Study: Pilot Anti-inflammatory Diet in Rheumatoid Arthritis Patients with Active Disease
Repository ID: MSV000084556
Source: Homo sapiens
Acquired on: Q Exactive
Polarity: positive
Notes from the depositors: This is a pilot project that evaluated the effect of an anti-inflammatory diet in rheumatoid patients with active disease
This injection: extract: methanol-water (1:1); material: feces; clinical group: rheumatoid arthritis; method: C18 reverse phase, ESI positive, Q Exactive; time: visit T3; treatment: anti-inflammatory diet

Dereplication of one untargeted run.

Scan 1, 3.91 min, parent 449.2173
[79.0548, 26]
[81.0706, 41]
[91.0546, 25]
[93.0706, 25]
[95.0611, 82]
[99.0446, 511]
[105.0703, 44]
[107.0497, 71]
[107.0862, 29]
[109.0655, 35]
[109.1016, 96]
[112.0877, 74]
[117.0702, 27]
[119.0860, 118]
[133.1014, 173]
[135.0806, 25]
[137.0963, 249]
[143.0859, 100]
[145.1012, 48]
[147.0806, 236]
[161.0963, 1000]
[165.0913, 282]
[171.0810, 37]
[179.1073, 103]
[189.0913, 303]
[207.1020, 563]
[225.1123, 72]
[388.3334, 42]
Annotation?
Assigned ions: 207.1020 C12H15O3+, 189.0913 C12H13O2+, 165.0913 C10H13O2+, 161.0963 C11H13O+, 137.0963 C9H13O+, 99.0446 C5H7O2+. Composition C24H33O8+; not identified further. Estimated probability 0.95.

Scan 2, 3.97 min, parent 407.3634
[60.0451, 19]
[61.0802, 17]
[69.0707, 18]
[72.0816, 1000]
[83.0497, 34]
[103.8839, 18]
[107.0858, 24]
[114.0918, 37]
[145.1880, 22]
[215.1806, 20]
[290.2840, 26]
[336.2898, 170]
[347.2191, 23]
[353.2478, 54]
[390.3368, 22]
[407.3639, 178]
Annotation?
Main product ions: 336.2898 C21H38NO2+, 72.0816 C4H10N+. Composition C25H47N2O2+; not identified further. Estimated probability 0.98.

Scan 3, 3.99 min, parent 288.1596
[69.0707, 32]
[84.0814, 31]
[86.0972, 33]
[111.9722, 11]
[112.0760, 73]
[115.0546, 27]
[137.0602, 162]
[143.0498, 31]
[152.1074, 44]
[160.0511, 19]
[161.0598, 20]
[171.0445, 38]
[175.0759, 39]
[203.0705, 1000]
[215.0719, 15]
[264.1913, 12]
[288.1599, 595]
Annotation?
Fragment formulas: 203.0705 C12H11O3+, 152.1074 C9H14NO+, 137.0602 C8H9O2+, 112.0760 C6H10NO+. Composition C17H22NO3+; not identified further. Estimated probability 1.00.

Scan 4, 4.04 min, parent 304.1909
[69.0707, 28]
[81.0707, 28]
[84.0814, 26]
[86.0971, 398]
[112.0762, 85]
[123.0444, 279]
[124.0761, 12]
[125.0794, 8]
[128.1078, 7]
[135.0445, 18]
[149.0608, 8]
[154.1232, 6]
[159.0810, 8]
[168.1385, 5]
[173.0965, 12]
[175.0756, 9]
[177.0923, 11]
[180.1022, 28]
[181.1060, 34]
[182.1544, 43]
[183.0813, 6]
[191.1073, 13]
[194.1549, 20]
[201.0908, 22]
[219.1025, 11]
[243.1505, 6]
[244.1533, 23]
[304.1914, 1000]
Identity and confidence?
Fragments: 123.0444 C7H7O2+, 86.0971 C5H12N+. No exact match. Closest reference: piperettine, O=C(CCCCC=Cc1ccc2c(c1)OCO2)N1CCCCC1 ([M+H]+ 316.1907), shifted by -12.0000 (-C). (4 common, 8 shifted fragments) Likely C18H25NO3, observed as [M+H]+. The formula is firmer than the structure.

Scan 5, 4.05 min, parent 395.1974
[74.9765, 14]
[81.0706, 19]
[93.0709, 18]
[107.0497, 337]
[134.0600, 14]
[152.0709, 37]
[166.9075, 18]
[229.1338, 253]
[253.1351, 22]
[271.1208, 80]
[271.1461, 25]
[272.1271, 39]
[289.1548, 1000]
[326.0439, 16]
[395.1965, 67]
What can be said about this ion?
Fragment formulas: 289.1548 C16H21N2O3+, 229.1338 C14H17N2O+, 107.0497 C7H7O+. C23H27N2O4+; most likely C23H26N2O4 as [M+H]+. No structure assigned. Estimated probability 0.96.

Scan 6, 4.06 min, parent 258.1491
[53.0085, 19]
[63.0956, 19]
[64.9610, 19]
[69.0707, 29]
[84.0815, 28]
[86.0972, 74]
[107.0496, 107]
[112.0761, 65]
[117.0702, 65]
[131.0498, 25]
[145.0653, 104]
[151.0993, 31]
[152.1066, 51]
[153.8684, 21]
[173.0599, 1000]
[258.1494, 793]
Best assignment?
Assigned ions: 173.0599 C11H9O2+, 145.0653 C10H9O+, 107.0496 C7H7O+. Composition C16H20NO2+; not identified further. Estimated probability 1.00.

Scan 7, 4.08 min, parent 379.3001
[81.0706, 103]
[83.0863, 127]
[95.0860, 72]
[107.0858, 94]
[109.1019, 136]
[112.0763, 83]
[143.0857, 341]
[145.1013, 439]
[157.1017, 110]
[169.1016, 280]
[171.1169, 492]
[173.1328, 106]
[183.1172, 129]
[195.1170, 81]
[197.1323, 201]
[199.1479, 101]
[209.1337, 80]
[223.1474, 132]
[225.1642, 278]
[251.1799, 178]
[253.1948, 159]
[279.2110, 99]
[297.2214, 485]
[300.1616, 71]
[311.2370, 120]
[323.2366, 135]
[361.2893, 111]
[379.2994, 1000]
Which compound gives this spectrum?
Peaks explained: 297.2214 C21H29O+, 171.1169 C13H15+, 145.1013 C11H13+. Composition C27H39O+; not identified further. Estimated probability 1.00.

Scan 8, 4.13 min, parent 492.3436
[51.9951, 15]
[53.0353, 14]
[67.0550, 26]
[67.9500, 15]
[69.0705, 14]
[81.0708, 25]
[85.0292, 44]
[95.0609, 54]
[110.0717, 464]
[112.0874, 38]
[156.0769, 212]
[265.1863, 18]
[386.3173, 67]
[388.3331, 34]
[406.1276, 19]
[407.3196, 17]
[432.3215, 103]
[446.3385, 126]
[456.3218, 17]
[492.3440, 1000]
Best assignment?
Assigned ions: 446.3385 C26H44N3O3+, 386.3173 C24H40N3O+, 156.0769 C6H10N3O2+, 110.0717 C5H8N3+, 95.0609 C5H7N2+, 85.0292 C4H5O2+. Composition C27H46N3O5+; not identified further. Likely class: Carboxylic acids and derivatives. Estimated probability 0.99.

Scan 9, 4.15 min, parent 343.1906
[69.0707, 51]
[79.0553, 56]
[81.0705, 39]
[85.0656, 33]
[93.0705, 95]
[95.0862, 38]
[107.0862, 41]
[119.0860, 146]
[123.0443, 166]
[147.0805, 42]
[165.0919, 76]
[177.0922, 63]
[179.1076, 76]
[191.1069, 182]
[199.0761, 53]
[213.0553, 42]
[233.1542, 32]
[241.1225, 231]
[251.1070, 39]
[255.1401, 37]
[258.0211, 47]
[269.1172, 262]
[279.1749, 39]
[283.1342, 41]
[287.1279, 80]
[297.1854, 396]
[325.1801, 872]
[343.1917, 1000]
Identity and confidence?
Peaks explained: 325.1801 C21H25O3+, 297.1854 C20H25O2+, 269.1172 C17H17O3+, 241.1225 C16H17O2+, 191.1069 C12H15O2+, 123.0443 C7H7O2+. Composition C21H27O4+; not identified further. Estimated probability 0.99.

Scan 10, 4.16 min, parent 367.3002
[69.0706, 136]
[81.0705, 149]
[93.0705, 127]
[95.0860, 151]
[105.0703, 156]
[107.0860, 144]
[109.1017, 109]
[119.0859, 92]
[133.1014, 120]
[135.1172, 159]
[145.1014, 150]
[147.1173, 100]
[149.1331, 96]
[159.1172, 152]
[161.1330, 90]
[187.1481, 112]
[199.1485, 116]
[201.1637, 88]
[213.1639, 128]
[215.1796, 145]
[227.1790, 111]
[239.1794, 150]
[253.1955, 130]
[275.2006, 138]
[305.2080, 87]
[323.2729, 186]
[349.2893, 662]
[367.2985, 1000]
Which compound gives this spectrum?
Main product ions: 349.2893 C26H37+, 159.1172 C12H15+, 135.1172 C10H15+, 105.0703 C8H9+. Composition C26H39O+; not identified further. Likely class: Steroids and steroid derivatives. Estimated probability 0.97.

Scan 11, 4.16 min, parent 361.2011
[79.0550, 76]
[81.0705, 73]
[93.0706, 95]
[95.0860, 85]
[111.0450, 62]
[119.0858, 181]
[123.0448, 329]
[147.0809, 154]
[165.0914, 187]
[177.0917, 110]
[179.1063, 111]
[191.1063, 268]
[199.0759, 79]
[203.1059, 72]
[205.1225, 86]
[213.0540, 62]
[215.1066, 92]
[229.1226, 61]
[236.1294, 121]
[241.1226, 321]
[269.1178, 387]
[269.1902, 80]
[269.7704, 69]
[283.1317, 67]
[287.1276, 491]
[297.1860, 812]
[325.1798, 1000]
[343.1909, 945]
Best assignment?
Fragments: 343.1909 C21H27O4+, 325.1798 C21H25O3+, 297.1860 C20H25O2+, 287.1276 C17H19O4+, 241.1226 C16H17O2+, 123.0448 C7H7O2+. Composition C21H29O5+; not identified further. Estimated probability 1.00.

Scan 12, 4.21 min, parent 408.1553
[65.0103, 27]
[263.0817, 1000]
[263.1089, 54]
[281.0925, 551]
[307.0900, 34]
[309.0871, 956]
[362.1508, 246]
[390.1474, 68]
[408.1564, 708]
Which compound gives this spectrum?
Assigned ions: 309.0871 C17H13N2O4+, 281.0925 C16H13N2O3+, 263.0817 C16H11N2O2+. C22H22N3O5+; most likely C22H21N3O5 as [M+H]+. No structure assigned. Estimated probability 0.96.
Possible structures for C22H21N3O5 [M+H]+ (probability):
- CC(C)C(NC(=O)c1cc2c([nH]c3ccccc32)c(-c2ccc(CO)o2)n1)C(=O)O (in silico), p=0.23
- none of these, p=0.77

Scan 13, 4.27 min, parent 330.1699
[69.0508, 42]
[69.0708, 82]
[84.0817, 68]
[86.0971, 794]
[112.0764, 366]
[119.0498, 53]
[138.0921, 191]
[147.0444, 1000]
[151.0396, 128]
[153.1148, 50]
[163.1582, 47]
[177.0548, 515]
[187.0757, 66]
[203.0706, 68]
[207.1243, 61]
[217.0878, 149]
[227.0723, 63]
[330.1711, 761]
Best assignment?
Main product ions: 177.0548 C10H9O3+, 151.0396 C8H7O3+, 147.0444 C9H7O2+, 138.0921 C8H12NO+, 112.0764 C6H10NO+, 86.0971 C5H12N+. Composition C19H24NO4+; not identified further. Estimated probability 1.00.

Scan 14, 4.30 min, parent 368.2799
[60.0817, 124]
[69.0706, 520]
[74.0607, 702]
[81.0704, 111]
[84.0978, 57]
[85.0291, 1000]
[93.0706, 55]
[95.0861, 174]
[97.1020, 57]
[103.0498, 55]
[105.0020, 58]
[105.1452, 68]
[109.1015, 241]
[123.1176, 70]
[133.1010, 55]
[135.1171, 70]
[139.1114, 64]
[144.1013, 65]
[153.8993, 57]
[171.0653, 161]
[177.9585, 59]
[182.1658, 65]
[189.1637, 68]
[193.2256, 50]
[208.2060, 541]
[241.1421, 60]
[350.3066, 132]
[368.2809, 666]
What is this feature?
Peaks explained: 208.2060 C14H26N+, 109.1015 C8H13+, 95.0861 C7H11+, 85.0291 C4H5O2+, 74.0607 C3H8NO+, 69.0706 C5H9+. Composition C21H38NO4+; not identified further. Estimated probability 0.98.

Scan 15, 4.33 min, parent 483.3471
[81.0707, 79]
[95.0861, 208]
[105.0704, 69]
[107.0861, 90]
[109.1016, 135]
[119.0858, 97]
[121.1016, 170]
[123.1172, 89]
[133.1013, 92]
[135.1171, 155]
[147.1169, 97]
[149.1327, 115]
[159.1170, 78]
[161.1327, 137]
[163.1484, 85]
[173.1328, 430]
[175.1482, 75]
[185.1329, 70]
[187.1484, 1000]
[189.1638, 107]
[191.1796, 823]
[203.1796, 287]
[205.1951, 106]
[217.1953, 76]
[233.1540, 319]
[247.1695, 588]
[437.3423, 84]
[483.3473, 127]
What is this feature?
Main product ions: 247.1695 C16H23O2+, 191.1796 C14H23+, 187.1484 C14H19+, 173.1328 C13H17+. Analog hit: Ursolic acid 3-acetate | CC(=O)OC1CCC2(C)C(CCC3(C)C2CC=C2C4C(C)C(C)CCC4(C(=O)O)CCC23C)C1(C)C | [M+H]+ | delta -16.0313 | -CH4. (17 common, 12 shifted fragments) Formula C31H46O4, [M+H]+. The formula is firmer than the structure.

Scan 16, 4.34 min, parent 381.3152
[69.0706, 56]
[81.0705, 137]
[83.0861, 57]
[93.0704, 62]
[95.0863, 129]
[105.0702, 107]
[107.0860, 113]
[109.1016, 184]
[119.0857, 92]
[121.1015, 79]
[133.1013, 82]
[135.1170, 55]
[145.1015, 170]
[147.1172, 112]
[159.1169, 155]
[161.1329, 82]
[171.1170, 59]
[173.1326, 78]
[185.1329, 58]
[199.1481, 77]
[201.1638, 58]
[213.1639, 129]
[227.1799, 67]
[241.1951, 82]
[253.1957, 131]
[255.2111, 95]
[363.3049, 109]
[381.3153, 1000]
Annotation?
Fragments: 253.1957 C19H25+, 213.1639 C16H21+, 159.1169 C12H15+, 145.1015 C11H13+, 109.1016 C8H13+, 81.0705 C6H9+. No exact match. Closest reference: 24-oxocholesterol (LMST01010133), CC(C)C(=O)CCC(C)C1CCC2C3CC=C4CC(O)CCC4(C)C3CCC12C ([M+H-H2O]+ 383.3308), shifted by -2.0157 (-H2). 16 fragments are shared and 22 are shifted. Ion formula C27H41O+. The scaffold is a hypothesis.

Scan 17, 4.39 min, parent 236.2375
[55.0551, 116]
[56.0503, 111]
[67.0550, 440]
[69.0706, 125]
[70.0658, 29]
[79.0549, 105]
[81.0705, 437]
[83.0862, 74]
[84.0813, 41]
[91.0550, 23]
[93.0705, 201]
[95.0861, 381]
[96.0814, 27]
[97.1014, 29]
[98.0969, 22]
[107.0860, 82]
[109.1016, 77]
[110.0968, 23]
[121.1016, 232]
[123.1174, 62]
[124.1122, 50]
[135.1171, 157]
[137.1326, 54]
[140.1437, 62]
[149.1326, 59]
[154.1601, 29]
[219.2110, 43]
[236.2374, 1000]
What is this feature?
Fragments: 121.1016 C9H13+, 95.0861 C7H11+, 81.0705 C6H9+, 67.0550 C5H7+. Composition C16H30N+; not identified further. Estimated probability 0.99.

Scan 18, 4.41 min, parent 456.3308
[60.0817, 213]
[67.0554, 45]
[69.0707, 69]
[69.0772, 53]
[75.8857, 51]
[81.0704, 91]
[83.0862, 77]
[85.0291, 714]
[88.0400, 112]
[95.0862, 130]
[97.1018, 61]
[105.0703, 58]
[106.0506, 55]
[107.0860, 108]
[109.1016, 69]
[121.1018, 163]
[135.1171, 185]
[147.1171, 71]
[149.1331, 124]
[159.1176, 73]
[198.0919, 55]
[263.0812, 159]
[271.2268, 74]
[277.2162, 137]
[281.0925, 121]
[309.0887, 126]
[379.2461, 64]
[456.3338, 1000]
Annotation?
Assigned ions: 277.2162 C18H29O2+, 135.1171 C10H15+, 121.1018 C9H13+, 95.0862 C7H11+, 85.0291 C4H5O2+, 60.0817 C3H10N+. Level 3: CAR 18:2;O2 | C25H45NO6 | [M+H]+.

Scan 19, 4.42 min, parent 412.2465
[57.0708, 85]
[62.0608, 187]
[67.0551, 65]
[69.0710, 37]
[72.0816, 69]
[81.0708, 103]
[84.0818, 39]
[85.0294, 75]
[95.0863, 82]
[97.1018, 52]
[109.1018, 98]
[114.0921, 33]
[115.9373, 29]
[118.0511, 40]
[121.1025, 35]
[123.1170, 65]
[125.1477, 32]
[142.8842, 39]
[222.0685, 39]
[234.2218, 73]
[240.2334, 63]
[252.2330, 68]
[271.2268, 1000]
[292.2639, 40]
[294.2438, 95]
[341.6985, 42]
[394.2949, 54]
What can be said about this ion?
Peaks explained: 271.2268 C16H31O3+, 81.0708 C6H9+, 62.0608 C2H8NO+. LPE 13:0, C18H38NO7P, [M+H]+; lysophosphatidylethanolamine by its class-specific fragments.

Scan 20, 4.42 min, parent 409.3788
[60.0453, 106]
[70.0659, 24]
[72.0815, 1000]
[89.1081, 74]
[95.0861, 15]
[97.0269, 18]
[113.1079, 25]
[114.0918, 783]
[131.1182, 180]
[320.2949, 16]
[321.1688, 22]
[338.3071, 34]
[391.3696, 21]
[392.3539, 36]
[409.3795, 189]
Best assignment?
Fragments: 131.1182 C6H15N2O+, 114.0918 C6H12NO+, 72.0815 C4H10N+. Composition C25H49N2O2+; not identified further. Estimated probability 0.98.
